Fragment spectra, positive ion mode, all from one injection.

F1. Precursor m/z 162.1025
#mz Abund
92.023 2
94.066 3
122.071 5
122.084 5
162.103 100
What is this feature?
C9H12N3+; most likely C9H11N3 as [M+H]+. No structure assigned. Retention time: 5.4 min.
Structure candidates for C9H11N3 [M+H]+, most likely first: 3,5,7-trimethyl-[1,2,4]triazolo[4,3-a]pyridine, Cc1cc(C)n2c(C)nnc2c1: 0.06; 2-(4,5,6,7-tetrahydrobenzimidazol-1-yl)acetonitrile, N#CCn1cnc2c1CCCC2: 0.03; 2-[(4,6-dimethyl-2-pyridinyl)amino]acetonitrile, Cc1cc(C)nc(NCC#N)c1: 0.03; none of these: 0.88
Peak assignments: 94.066: C6H8N+ (loss of C3H4N2); 122.071: C6H8N3+ (loss of C3H4); 122.084: C7H10N2+•; 162.103: C9H12N3+ precursor

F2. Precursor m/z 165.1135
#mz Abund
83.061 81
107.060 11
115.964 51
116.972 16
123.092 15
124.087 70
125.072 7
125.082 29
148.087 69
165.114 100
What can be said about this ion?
Composition C8H13N4+; not identified further. Retention time: 5.3 min.
Peak assignments: 83.061: C4H7N2+ (loss of C4H6N2); 107.060: C6H7N2+ (loss of C2H6N2); 123.092: C7H11N2+ (loss of CH2N2); 124.087: C6H10N3+ (loss of C2H3N); 125.082: C5H9N4+ (loss of C3H4); 148.087: C8H10N3+ (loss of NH3); 165.114: C8H13N4+ precursor

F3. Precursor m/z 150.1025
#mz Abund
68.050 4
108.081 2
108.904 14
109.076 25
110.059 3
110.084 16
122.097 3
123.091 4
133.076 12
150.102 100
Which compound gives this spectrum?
Composition C8H12N3+; not identified further. Retention time: 5.4 min.
Peak assignments: 68.050: C4H6N+ (loss of C4H6N2); 108.081: C7H10N+ (loss of CH2N2); 109.076: C6H9N2+ (loss of C2H3N); 123.091: C7H11N2+ (loss of HCN); 133.076: C8H9N2+ (loss of NH3); 150.102: C8H12N3+ precursor

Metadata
Instrument: Q Exactive
Run type: blank
Study: ABX 3D Mouse Plates 22-28
Keywords: 3DMouse
